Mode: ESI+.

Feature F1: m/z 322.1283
    70.0659 [251] C4H8N+
    72.0816 [163] C4H10N+
    84.0816 [100] C5H10N+
    118.0867 [134] C5H12NO2+
    130.0867 [107] C6H12NO2+
    150.0554 [131] C8H8NO2+
    168.0658 [109] C8H10NO3+
    188.0711 [151] C11H10NO2+
    195.0898 [126] C10H13NO3+•
    196.0972 [388] C10H14NO3+
    198.1127 [100] C10H16NO3+
    216.0664 [382] C12H10NO3+
    234.0767 [392] C12H12NO4+ (loss of C4H8O2)
    244.0958 [153] C11H16O6+•
    258.1341 [239]
    262.1079 [624] C14H16NO4+ (loss of C2H4O2)
    304.1365 [248]
    322.1298 [999] C16H20NO6+ precursor
Result: Composition C16H20NO6+; not identified further. RT = 4.9 min

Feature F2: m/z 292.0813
    70.0659 [124] C4H8N+
    86.0608 [80] C4H8NO+
    86.0973 [51]
    130.0504 [87] C5H8NO3+
    144.1023 [256]
    145.1059 [280]
    148.0610 [54]
    184.0764 [121] C12H10NO+
    212.0711 [102] C13H10NO2+ (loss of CH4O4)
    216.0665 [105] C12H10NO3+ (loss of C2H4O3)
    228.0657 [66] C13H10NO3+ (loss of CH2O2 + H2O)
    230.0813 [49] C13H12NO3+ (loss of CH2O3)
    244.0611 [89] C13H10NO4+ (loss of CH4O2)
    245.0689 [166] C13H11NO4+•
    246.0751 [204]
    256.0605 [108]
    274.0716 [999] C14H12NO5+ (loss of H2O)
    292.0825 [301] C14H14NO6+ precursor
Result: C14H14NO6+; most likely C14H13NO6 as [M+H]+. No structure assigned. RT = 5.0 min

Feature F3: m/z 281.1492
    70.0660 [80] C4H8N+
    72.0816 [36] C4H10N+
    84.0815 [32] C5H10N+
    86.0971 [41] C5H12N+
    97.0292 [32] C5H5O2+
    110.0717 [36]
    121.0653 [241] C8H9O+
    162.0768 [48] C6H12NO4+
    191.1186 [55] C11H15N2O+ (loss of C3H6O3)
    191.1546 [55] C12H19N2+ (loss of C2H2O4)
    203.1181 [36] C12H15N2O+ (loss of C2H6O3)
    235.1163 [33]
    245.1299 [36] C14H17N2O2+ (loss of 2 H2O)
    253.1186 [46] C12H17N2O4+ (loss of C2H4)
    263.1030 [59]
    263.1393 [108] C14H19N2O3+ (loss of H2O)
    264.1246 [38] C14H18NO4+ (loss of NH3)
    281.1501 [999] C14H21N2O4+ precursor
Result: Composition C14H21N2O4+; not identified further. Another ion of the same compound would help confirm this. RT = 5.0 min

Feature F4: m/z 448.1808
    57.0344 [107] C3H5O+
    61.0292 [56] C2H5O2+
    69.0342 [55] C4H5O+
    70.0660 [67] C4H8N+
    72.0817 [47] C4H10N+
    73.0292 [385] C3H5O2+
    85.0291 [66] C4H5O2+
    97.0291 [193] C5H5O2+
    115.0396 [166] C5H7O3+
    133.0499 [54] C5H9O4+
    166.0868 [626] C9H12NO2+
    180.0661 [92] C9H10NO3+
    184.0975 [999] C9H14NO3+
    240.1228 [48]
    286.1293 [123] C13H20NO6+
    298.0973 [55]
    316.1408 [88] C14H22NO7+
    430.1805 [43]
Result: Tentative composition C19H30NO11+. RT = 5.0 min

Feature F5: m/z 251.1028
    70.0659 [41] C4H8N+
    72.0815 [28] C4H10N+
    84.0815 [29] C5H10N+
    86.0971 [38]
    110.0605 [21] C6H8NO+
    110.0720 [20]
    111.0445 [21] C6H7O2+
    122.0607 [39] C7H8NO+
    133.0500 [23] C5H9O4+
    152.0712 [30] C8H10NO2+ (loss of C4H5NO2)
    205.0431 [41]
    205.0977 [110] C11H13N2O2+ (loss of CH2O2)
    206.0819 [186] C11H12NO3+ (loss of CH3NO)
    207.1134 [45] C11H15N2O2+ (loss of CO2)
    233.0927 [110] C12H13N2O3+ (loss of H2O)
    234.0748 [30]
    234.1144 [48]
    251.1034 [999] C12H15N2O4+ precursor
Result: Composition C12H15N2O4+; not identified further. RT = 4.9 min

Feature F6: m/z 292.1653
    70.0659 [15]
    84.0815 [95] C5H10N+
    85.0404 [43] C3H5N2O+
    107.0498 [19]
    112.0763 [22]
    129.1027 [67] C6H13N2O+
    136.0762 [64] C8H10NO+
    146.0605 [19]
    163.0869 [19]
    169.0976 [28]
    191.0820 [32]
    202.1231 [12]
    219.0772 [26]
    247.1447 [125] C14H19N2O2+ (loss of CH3NO)
    274.1305 [25]
    275.1396 [999] C15H19N2O3+ (loss of NH3)
    276.1429 [46]
    292.1666 [376] C15H22N3O3+ precursor
Result: Composition C15H22N3O3+; not identified further. RT = 4.9 min

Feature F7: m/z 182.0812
    69.0343 [11]
    70.0659 [45] C4H8N+
    86.0608 [342] C4H8NO+ (loss of C5H4O2)
    96.0450 [78] C5H6NO+ (loss of C4H6O2)
    97.0291 [223] C5H5O2+ (loss of C4H7NO)
    98.0607 [242] C5H8NO+ (loss of C4H4O2)
    111.0447 [15] C6H7O2+ (loss of C3H5NO)
    113.9642 [21]
    123.0922 [115]
    135.0922 [14]
    136.0761 [31] C8H10NO+ (loss of CH2O2)
    141.9591 [15]
    154.0866 [33] C8H12NO2+ (loss of CO)
    164.0709 [251] C9H10NO2+ (loss of H2O)
    164.1049 [15]
    165.0552 [8]
    165.1028 [79]
    182.0815 [999] C9H12NO3+ precursor
Result: Composition C9H12NO3+; not identified further. May be an in-source fragment. RT = 4.9 min

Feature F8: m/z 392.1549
    70.0660 [211] C4H8N+
    81.0341 [160] C5H5O+
    85.0292 [264] C4H5O2+
    86.0608 [503] C4H8NO+
    86.0972 [488] C5H12N+
    97.0292 [219] C5H5O2+
    98.0608 [308] C5H8NO+
    127.0395 [166] C6H7O3+
    130.0868 [239] C6H12NO2+
    182.0818 [695] C9H12NO3+
    194.0817 [716] C10H12NO3+
    212.0924 [535] C10H14NO4+
    227.1395 [196]
    230.1032 [376] C10H16NO5+
    230.1398 [999] C11H20NO4+
    326.1443 [326]
    374.1527 [238]
    392.1584 [462] C16H26NO10+ precursor
Result: Tentative composition C16H26NO10+. RT = 4.9 min

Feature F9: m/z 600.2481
    69.0341 [52] C4H5O+
    70.0660 [40]
    85.0291 [264] C4H5O2+
    86.0972 [88] C5H12N+
    97.0290 [103] C5H5O2+
    110.0715 [43]
    127.0395 [127] C6H7O3+
    132.1024 [138] C6H14NO2+
    144.1025 [69] C7H14NO2+
    145.0504 [100] C6H9O4+
    210.1132 [244] C11H16NO3+
    230.1395 [305] C11H20NO4+
    234.0979 [41] C9H16NO6+
    248.1500 [107] C11H22NO5+
    258.1343 [522] C12H20NO5+
    276.1451 [999] C12H22NO6+
    392.1924 [47] C17H30NO9+
    438.1982 [55] C18H32NO11+
Result: Composition C24H42NO16+; not identified further. RT = 5.0 min

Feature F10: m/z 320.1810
    70.0659 [150] C4H8N+
    74.0608 [219] C3H8NO+
    86.0972 [999] C5H12N+
    116.0711 [112] C5H10NO2+
    128.0710 [101] C6H10NO2+
    142.1231 [180] C8H16NO+
    171.0770 [130] C7H11N2O3+
    174.1131 [132] C8H16NO3+
    187.1446 [532] C9H19N2O2+
    189.0875 [132] C7H13N2O4+
    207.0980 [384] C7H15N2O5+
    215.1396 [183] C10H19N2O3+
    224.0921 [140] C11H14NO4+ (loss of C2H12N2O2)
    256.1175 [108]
    274.1292 [174] C12H20NO6+ (loss of CH6N2)
    284.1140 [423]
    302.1234 [413]
    302.1609 [140]
Result: C13H26N3O6+; most likely C13H25N3O6 as [M+H]+. No structure assigned. Likely class: Polypeptides. RT = 4.9 min

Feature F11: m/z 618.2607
    69.0342 [54] C4H5O+
    70.0661 [38]
    73.0293 [42] C3H5O2+
    85.0292 [193] C4H5O2+
    86.0972 [57] C5H12N+
    97.0290 [105] C5H5O2+
    115.0399 [34]
    127.0395 [82] C6H7O3+
    132.1025 [127] C6H14NO2+
    144.1023 [123] C7H14NO2+
    145.0498 [99] C6H9O4+
    210.1130 [162] C11H16NO3+
    230.1399 [197] C11H20NO4+
    234.0983 [64] C9H16NO6+
    248.1499 [107] C11H22NO5+
    258.1342 [502] C12H20NO5+
    276.1451 [999] C12H22NO6+
    438.2036 [90]
Result: C24H44NO17+; most likely C24H43NO17 as [M+H]+. No structure assigned. RT = 4.9 min

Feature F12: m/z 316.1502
    70.0660 [266] C4H8N+
    72.0815 [94] C4H10N+
    73.0292 [199] C3H5O2+
    84.0451 [180] C4H6NO+
    86.0971 [76] C5H12N+
    97.0291 [239] C5H5O2+
    102.0555 [92] C4H8NO2+
    116.0712 [493] C5H10NO2+
    130.0503 [183] C5H8NO3+
    136.0760 [188] C8H10NO+
    142.0505 [127] C6H8NO3+
    154.0867 [440] C8H12NO2+
    166.0867 [718] C9H12NO2+
    173.0927 [222] C7H13N2O3+
    184.0974 [999] C9H14NO3+
    226.0710 [81] C10H12NO5+ (loss of C3H10N2O)
    238.0714 [80] C11H12NO5+ (loss of C2H10N2O)
    298.1340 [213]
Result: C13H22N3O6+; most likely C13H21N3O6 as [M+H]+. No structure assigned. RT = 4.9 min

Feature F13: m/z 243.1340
    70.0659 [124] C4H8N+
    72.0816 [37]
    82.0659 [48] C5H8N+
    84.0452 [48] C4H6NO+
    84.0815 [57] C5H10N+
    86.0971 [269] C5H12N+
    97.0291 [78] C5H5O2+
    128.0711 [362] C6H10NO2+
    130.0503 [119] C5H8NO3+
    140.1074 [662] C8H14NO+
    143.0581 [38]
    169.1339 [106] C9H17N2O+ (loss of C2H2O3)
    180.0656 [49] C9H10NO3+ (loss of C2H9NO)
    197.0932 [65] C9H13N2O3+ (loss of C2H6O)
    197.1288 [999] C10H17N2O2+ (loss of CH2O2)
    226.0717 [61]
    226.1202 [87]
    243.1348 [387] C11H19N2O4+ precursor
Result: C11H19N2O4+; most likely C11H18N2O4 as [M+H]+. No structure assigned. Likely class: Carboxylic acids and derivatives. RT = 5.0 min

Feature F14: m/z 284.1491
    70.0660 [100] C4H8N+
    88.0764 [358] C4H10NO+
    98.0607 [355] C5H8NO+
    113.0602 [55] C6H9O2+
    130.0867 [116] C6H12NO2+
    137.0602 [999] C8H9O2+
    141.1025 [57]
    152.0573 [125]
    178.0869 [211] C10H12NO2+
    179.0943 [53]
    186.1130 [115] C9H16NO3+ (loss of C5H6O2)
    196.0974 [147] C10H14NO3+ (loss of C4H8O2)
    206.1182 [191] C12H16NO2+ (loss of C2H6O3)
    209.1288 [72]
    238.1093 [50] C12H16NO4+ (loss of C2H6O)
    266.1042 [51]
    266.1400 [165] C14H20NO4+ (loss of H2O)
    284.1516 [703] C14H22NO5+ precursor
Result: Composition C14H22NO5+; not identified further. RT = 5.0 min

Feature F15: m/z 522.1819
    57.0343 [43] C3H5O+
    61.0291 [15]
    69.0343 [40] C4H5O+
    70.0659 [11]
    73.0292 [144] C3H5O2+
    81.0344 [11]
    85.0291 [63] C4H5O2+
    97.0291 [420] C5H5O2+
    108.0450 [230] C6H6NO+
    110.0718 [12]
    115.0395 [163] C5H7O3+
    126.0555 [999] C6H8NO2+
    133.0504 [26]
    211.0610 [48] C10H11O5+
    229.0715 [28]
    258.0972 [45]
    504.2233 [35]
    522.1797 [25] C21H32NO14+ precursor
Result: Tentative composition C21H32NO14+. RT = 4.9 min

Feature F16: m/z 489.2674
    70.0659 [138] C4H8N+
    84.0451 [75] C4H6NO+
    84.0815 [196] C5H10N+
    97.0288 [76] C5H5O2+
    110.0717 [73] C5H8N3+
    116.0713 [201] C5H10NO2+
    129.1027 [380] C6H13N2O+
    144.0661 [232] C6H10NO3+
    173.0927 [115] C7H13N2O3+
    195.1133 [999] C10H15N2O2+
    218.1508 [303] C9H20N3O3+
    240.1352 [220] C11H18N3O3+
    284.1621 [147] C13H22N3O4+
    327.1193 [84] C14H19N2O7+
    363.1722 [69]
    383.1930 [101] C17H27N4O6+
    406.1987 [86]
    472.2411 [198] C20H34N5O8+ (loss of NH3)
Result: C20H37N6O8+; most likely C20H36N6O8 as [M+H]+. No structure assigned. Likely class: Carboxylic acids and derivatives. RT = 5.0 min

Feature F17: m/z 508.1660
    70.0661 [142] C4H8N+
    73.0292 [176] C3H5O2+
    84.0452 [142] C4H6NO+
    85.0291 [119] C4H5O2+
    86.0972 [136] C5H12N+
    97.0291 [391] C5H5O2+
    110.0718 [113]
    115.0394 [97] C5H7O3+
    130.0503 [999] C5H8NO3+
    142.0503 [113] C6H8NO3+
    180.0659 [215] C9H10NO3+
    208.0612 [135] C10H10NO4+
    226.0717 [864] C10H12NO5+
    244.0813 [299]
    250.0719 [95] C12H12NO5+
    286.0941 [128] C12H16NO7+
    358.1512 [95] C16H24NO8+
    490.1960 [242]
Result: Composition C20H30NO14+; not identified further. RT = 5.0 min

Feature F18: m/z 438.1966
    69.0346 [56] C4H5O+
    85.0291 [211] C4H5O2+
    86.0972 [170] C5H12N+
    88.0400 [112] C3H6NO2+
    97.0291 [86] C5H5O2+
    127.0394 [117] C6H7O3+
    132.1023 [247] C6H14NO2+
    144.1023 [112] C7H14NO2+
    145.0500 [84] C6H9O4+
    164.1073 [38]
    210.1130 [268] C11H16NO3+
    212.1288 [85] C11H18NO3+
    230.1395 [533] C11H20NO4+
    248.1499 [117] C11H22NO5+
    258.1342 [767] C12H20NO5+
    276.1449 [999] C12H22NO6+
    354.1663 [46]
    392.1928 [69] C17H30NO9+ (loss of CH2O2)
Result: Composition C18H32NO11+; not identified further. RT = 5.0 min.
Possible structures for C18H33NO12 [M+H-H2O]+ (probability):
  CC(C)CC(NCC1(O)OC(CO)C(OC2OC(CO)C(O)C(O)C2O)C1O)C(=O)O (0.10)
  CC(C)CC(NCC1(O)OCC(O)C(OC2OC(CO)C(O)C(O)C2O)C1O)C(=O)O (0.04)
  not listed (0.86)

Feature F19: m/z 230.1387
    69.0343 [19] C4H5O+
    85.0292 [14] C4H5O2+
    86.0608 [310] C4H8NO+
    86.0971 [75] C5H12N+
    97.0291 [94] C5H5O2+
    98.0607 [267] C5H8NO+
    98.0971 [83] C6H12N+
    109.0290 [14] C6H5O2+
    110.0969 [12]
    127.0394 [18] C6H7O3+
    128.1074 [36] C7H14NO+
    170.1180 [48] C9H16NO2+ (loss of C2H4O2)
    174.0766 [13] C7H12NO4+ (loss of C4H8)
    182.0817 [176] C9H12NO3+ (loss of C2H8O)
    194.0816 [227]
    212.0925 [147]
    212.1275 [42]
    230.1390 [999] C11H20NO4+ precursor
Result: Composition C11H20NO4+; not identified further. RT = 5.0 min

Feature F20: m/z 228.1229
    69.0343 [145] C4H5O+
    70.0659 [407] C4H8N+
    72.0816 [68] C4H10N+
    81.0343 [54] C5H5O+
    86.0972 [201] C5H12N+
    97.0291 [173] C5H5O2+
    142.0867 [104] C7H12NO2+ (loss of C4H6O2)
    144.1023 [71] C7H14NO2+ (loss of C4H4O2)
    154.0865 [52] C8H12NO2+ (loss of C3H6O2)
    182.0816 [999] C9H12NO3+ (loss of C2H6O)
    182.1166 [116]
    183.1496 [290]
    193.0979 [65]
    200.0922 [108] C9H14NO4+ (loss of C2H4)
    210.0762 [142]
    210.1122 [97]
    211.1084 [97]
    228.1243 [504] C11H18NO4+ precursor
Result: Composition C11H18NO4+; not identified further. RT = 5.0 min

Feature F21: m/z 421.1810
    70.0660 [76] C4H8N+
    73.0292 [43] C3H5O2+
    85.0292 [124] C4H5O2+
    97.0290 [74] C5H5O2+
    110.0715 [43]
    126.0556 [42] C6H8NO2+
    127.0393 [52] C6H7O3+
    130.0864 [45] C6H12NO2+
    145.0499 [41] C6H9O4+
    211.1165 [45]
    223.1075 [41]
    241.1188 [110] C11H17N2O4+
    259.1294 [999] C11H19N2O5+
    289.1405 [206] C12H21N2O6+
    338.1716 [76]
    385.1625 [132] C17H25N2O8+ (loss of 2 H2O)
    403.1742 [65] C17H27N2O9+ (loss of H2O)
    421.1847 [103] C17H29N2O10+ precursor
Result: C17H29N2O10+; most likely C17H28N2O10 as [M+H]+. No structure assigned. RT = 4.9 min

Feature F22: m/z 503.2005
    70.0659 [999] C4H8N+
    84.0450 [69] C4H6NO+
    97.0288 [53] C5H5O2+
    102.0556 [95] C4H8NO2+
    110.0717 [43] C5H8N3+
    130.0500 [47] C5H8NO3+
    148.0608 [259] C5H10NO4+
    199.1082 [642] C9H15N2O3+
    213.0869 [54]
    227.1033 [593] C10H15N2O4+
    241.0826 [232] C10H13N2O5+
    259.0926 [341]
    277.1038 [48] C10H17N2O7+
    341.1344 [46]
    356.1461 [127] C15H22N3O7+
    371.1460 [84] C16H23N2O8+
    485.1707 [72]
    503.2030 [253] C20H31N4O11+ precursor
Result: C20H31N4O11+; most likely C20H30N4O11 as [M+H]+. No structure assigned. RT = 4.9 min

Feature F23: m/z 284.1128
    70.0659 [278] C4H8N+
    88.0764 [395] C4H10NO+
    98.0607 [243] C5H8NO+
    121.0655 [101] C8H9O+
    130.0867 [136] C6H12NO2+
    137.0601 [999] C8H9O2+
    141.1024 [80]
    152.0571 [81]
    168.0658 [86] C8H10NO3+
    178.0867 [163] C10H12NO2+
    196.0972 [157] C10H14NO3+ (loss of C3H4O3)
    206.1180 [202] C12H16NO2+ (loss of CH2O4)
    216.0662 [104] C12H10NO3+ (loss of CH8O3)
    224.0925 [112] C11H14NO4+ (loss of C2H4O2)
    238.1081 [208] C12H16NO4+ (loss of CH2O2)
    266.1031 [292] C13H16NO5+ (loss of H2O)
    266.1396 [202]
    284.1152 [606] C13H18NO6+ precursor
Result: Composition C13H18NO6+; not identified further. RT = 4.9 min

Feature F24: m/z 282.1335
    70.0659 [53]
    84.0817 [22]
    86.0972 [30]
    97.0292 [25]
    110.0718 [28]
    121.0653 [885] C8H9O+
    122.0691 [22]
    127.0396 [20]
    144.0661 [66] C6H10NO3+
    150.0918 [67] C9H12NO+
    162.0766 [155] C6H12NO4+
    194.0811 [22]
    196.0613 [30]
    236.0984 [29]
    237.0876 [20]
    264.0701 [23]
    264.1232 [148] C14H18NO4+ (loss of H2O)
    282.1339 [999] C14H20NO5+ precursor
Result: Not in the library, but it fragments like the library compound (O=C(O)C(O)C(O)C(O)C(O)CNCCc1ccc(O)cc1) offset by -34.0055 = -H2O2. Ion C14H20NO5+, neutral C14H19NO5. The link is tentative. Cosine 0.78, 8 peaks. RT = 5.0 min

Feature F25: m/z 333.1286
    70.0659 [313] C4H8N+
    72.0816 [119] C4H10N+
    84.0452 [999] C4H6NO+
    86.0971 [131] C5H12N+
    97.0289 [129] C5H5O2+
    110.0718 [243]
    130.0503 [644] C5H8NO3+
    156.0775 [128]
    183.1133 [192] C9H15N2O2+
    195.0765 [224] C9H11N2O3+
    201.1238 [259] C9H17N2O3+
    204.0863 [255]
    213.0879 [171] C9H13N2O4+
    223.0721 [316] C10H11N2O4+
    241.0826 [551] C10H13N2O5+ (loss of C3H8O3)
    267.1348 [218]
    269.1128 [112]
    315.1179 [159]
Result: Level 4: C13H20N2O8 | [M+H]+. RT = 5.0 min

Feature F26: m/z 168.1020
    55.0186 [15]
    79.0550 [12]
    91.0549 [14]
    93.0706 [20]
    95.0862 [17]
    105.0705 [118] C8H9+ (loss of CH5NO2)
    107.0497 [368] C7H7O+ (loss of C2H7NO)
    121.0652 [999] C8H9O+ (loss of CH5NO)
    122.0605 [14]
    122.0690 [14]
    126.0555 [16]
    133.0652 [71] C9H9O+ (loss of H2O + NH3)
    140.0711 [49] C7H10NO2+ (loss of C2H4)
    150.0550 [77]
    150.0918 [52] C9H12NO+ (loss of H2O)
    150.1112 [15]
    151.0756 [453] C9H11O2+ (loss of NH3)
    168.1023 [209] C9H14NO2+ precursor
Result: Composition C9H14NO2+; not identified further. RT = 5.0 min

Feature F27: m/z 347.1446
    103.0396 [104] C4H7O3+
    149.0712 [59] C8H9N2O+
    173.0713 [70] C10H9N2O+
    187.0872 [62] C11H11N2O+
    191.0820 [246]
    205.0977 [69] C11H13N2O2+
    209.0927 [225] C10H13N2O3+
    215.0822 [162] C12H11N2O2+
    223.1084 [94] C11H15N2O3+
    227.1033 [715] C10H15N2O4+
    233.0928 [335] C12H13N2O3+
    251.1031 [387] C12H15N2O4+ (loss of C2H8O4)
    269.1138 [381] C12H17N2O5+ (loss of C2H6O3)
    287.1246 [440] C12H19N2O6+ (loss of C2H4O2)
    305.1352 [62] C12H21N2O7+ (loss of C2H2O)
    311.1248 [175] C14H19N2O6+ (loss of 2 H2O)
    329.1351 [999] C14H21N2O7+ (loss of H2O)
    347.1454 [482] C14H23N2O8+ precursor
Result: C14H23N2O8+; most likely C14H22N2O8 as [M+H]+. No structure assigned. Likely class: Diazines. RT = 4.9 min

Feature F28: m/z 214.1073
    70.0659 [35]
    81.0342 [36]
    97.0290 [55] C5H5O2+
    98.0970 [27]
    136.0760 [999] C8H10NO+ (loss of C2H6O3)
    143.0581 [83]
    150.0917 [138] C9H12NO+ (loss of CH2O2 + H2O)
    152.0710 [84] C8H10NO2+ (loss of C2H6O2)
    154.0865 [50] C8H12NO2+ (loss of C2H4O2)
    156.0770 [34]
    166.0867 [75] C9H12NO2+ (loss of CH4O2)
    168.0656 [38]
    172.0972 [35]
    178.0868 [252] C10H12NO2+ (loss of 2 H2O)
    196.0606 [36]
    196.0973 [650] C10H14NO3+ (loss of H2O)
    197.0920 [82]
    214.1072 [828] C10H16NO4+ precursor
Result: Composition C10H16NO4+; not identified further. RT = 5.0 min

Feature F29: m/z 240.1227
    70.0659 [999] C4H8N+
    84.0452 [188] C4H6NO+
    96.0451 [141] C5H6NO+
    110.0719 [399]
    111.0447 [966] C6H7O2+
    116.0712 [254] C5H10NO2+
    130.0867 [354] C6H12NO2+
    136.0762 [236] C8H10NO+
    137.0798 [459]
    154.0504 [370] C7H8NO3+ (loss of C5H10O)
    168.0661 [199] C8H10NO3+ (loss of C4H8O)
    180.0659 [139] C9H10NO3+ (loss of C3H8O)
    194.0822 [312] C10H12NO3+ (loss of C2H6O)
    194.1171 [232]
    199.0620 [142]
    222.0770 [697]
    222.1137 [212] C12H16NO3+ (loss of H2O)
    240.1245 [692] C12H18NO4+ precursor
Result: C12H18NO4+; most likely C12H17NO4 as [M+H]+. No structure assigned. RT = 4.9 min

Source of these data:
Source given for the study: cereal vinegar sediment (food)
Instrument: Q Exactive HF-X
Method: positive mode, HSS T3, Q Exactive HF-X
Extract: 80% methanol
Material: cereal vinegar sediment
Project: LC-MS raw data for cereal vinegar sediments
Keywords: cereal vinegar sediment, LC-MS
Repository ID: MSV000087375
